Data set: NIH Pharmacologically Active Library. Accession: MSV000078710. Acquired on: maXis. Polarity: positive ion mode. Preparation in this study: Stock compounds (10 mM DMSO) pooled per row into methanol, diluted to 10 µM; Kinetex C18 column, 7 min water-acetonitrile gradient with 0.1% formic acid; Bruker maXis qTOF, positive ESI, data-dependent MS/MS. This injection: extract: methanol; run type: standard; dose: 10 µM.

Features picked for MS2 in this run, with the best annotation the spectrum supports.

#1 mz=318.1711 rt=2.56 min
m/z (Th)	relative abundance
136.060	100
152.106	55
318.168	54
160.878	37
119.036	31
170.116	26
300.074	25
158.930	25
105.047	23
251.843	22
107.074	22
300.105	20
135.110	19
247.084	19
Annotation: [M]+ of C18H24NO4: methscopolamine, C[N+]1(C)C2CC(OC(=O)C(CO)c3ccccc3)CC1C1OC12, or an isomer much like it. (p = 0.90).
Structure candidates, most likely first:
  methscopolamine, C[N+]1(C)C2CC(OC(=O)C(CO)c3ccccc3)CC1C1OC12 as [M]+: 43%
  CN1C2CC(OC(=O)C(CO)c3ccccc3)CC1C1OC1C2 as [M+H]+: 7%
  hyoscyamal, CN1C2CCC1(C=O)CC(OC(=O)C(CO)c1ccccc1)C2 as [M+H]+: 5%
  not listed: 45%
Annotated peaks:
  136.060: C4H10NO4+
  152.106: C9H14NO+
  170.116: C9H16NO2+
  318.168: C18H24NO4+ (precursor)

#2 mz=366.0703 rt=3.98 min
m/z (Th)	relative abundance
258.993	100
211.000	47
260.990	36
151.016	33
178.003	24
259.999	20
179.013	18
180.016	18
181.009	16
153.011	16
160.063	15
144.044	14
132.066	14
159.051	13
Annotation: [M+H]+ of C16H16ClN3O3S: metolazone, Cc1ccccc1N1C(=O)c2cc(S(N)(=O)=O)c(Cl)cc2NC1C, or an isomer much like it. (p = 1.00).
Structure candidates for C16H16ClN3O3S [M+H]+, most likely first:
  metolazone, Cc1ccccc1N1C(=O)c2cc(S(N)(=O)=O)c(Cl)cc2NC1C: 30%
  Cc1cccc(N2C(=O)c3cc(S(N)(=O)=O)c(Cl)cc3NC2C)c1: 3%
  not listed: 67%
Annotated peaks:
  132.066: C5H10NO3+
  144.044: C9H6NO+
  160.063: C6H11ClN3+
  178.003: C4H5ClN3O3+
  180.016: C4H7ClN3O3+
  258.993: C9H8ClN2O3S+
  260.990: C12H6ClN2OS+

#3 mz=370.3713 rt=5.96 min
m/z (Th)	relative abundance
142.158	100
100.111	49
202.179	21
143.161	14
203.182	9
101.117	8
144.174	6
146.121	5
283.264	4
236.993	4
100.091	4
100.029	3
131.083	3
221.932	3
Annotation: Likely formula C23H47NO2 ([M+H]+, ion C23H48NO2+). (p = 0.93).
Structure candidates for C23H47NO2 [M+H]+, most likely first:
  CCCCCCCCCCCCOC(=O)CCN(CCCC)CCCC (in silico): 15%
  not listed: 85%
Annotated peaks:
  100.111: C6H14N+
  142.158: C9H20N+
  144.174: C9H22N+
  202.179: C11H24NO2+
  283.264: C18H35O2+

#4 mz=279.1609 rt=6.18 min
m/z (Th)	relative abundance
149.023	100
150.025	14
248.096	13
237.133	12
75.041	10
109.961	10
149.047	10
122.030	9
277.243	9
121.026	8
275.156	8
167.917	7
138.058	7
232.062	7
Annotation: Ion formula C16H23O4+; adduct and structure open. (p = 0.94).
Structure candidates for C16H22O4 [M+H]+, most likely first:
  Dibutyl phthalate, CCCCOC(=O)c1ccccc1C(=O)OCCCC: 28%
  Diisobutyl phthalate, CC(C)COC(=O)c1ccccc1C(=O)OCC(C)C: 5%
  not listed: 67%
Annotated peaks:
  149.023: C8H5O3+

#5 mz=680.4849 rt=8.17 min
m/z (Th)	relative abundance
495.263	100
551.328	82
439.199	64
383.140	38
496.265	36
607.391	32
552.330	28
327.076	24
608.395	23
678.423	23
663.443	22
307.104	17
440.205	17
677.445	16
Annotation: Ion formula C42H67NO4P+; adduct and structure open. Likely class: Organic phosphoric acids and derivatives. (p = 0.94).
Annotated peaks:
  327.076: C18H16O4P+
  383.140: C22H24O4P+
  439.199: C26H32O4P+
  495.263: C30H40O4P+
  551.328: C34H48O4P+
  607.391: C38H56O4P+

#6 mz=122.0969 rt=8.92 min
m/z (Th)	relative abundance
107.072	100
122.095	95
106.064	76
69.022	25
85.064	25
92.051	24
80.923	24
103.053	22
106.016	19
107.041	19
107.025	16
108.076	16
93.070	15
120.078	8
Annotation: Likely formula C8H11N ([M+H]+, ion C8H12N+). (p = 0.96).
Structure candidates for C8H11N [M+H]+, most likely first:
  N,N-Dimethylaniline, CN(C)c1ccccc1: 43%
  2,4,6-Trimethylpyridine, Cc1cc(C)nc(C)c1: 8%
  2-Ethyl-5-methylpyridine, CCc1ccc(C)cn1: 4%
  not listed: 45%
Annotated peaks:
  92.051: C6H6N+
  93.070: C7H9+
  106.064: C7H8N+
  122.095: C8H12N+ (precursor)
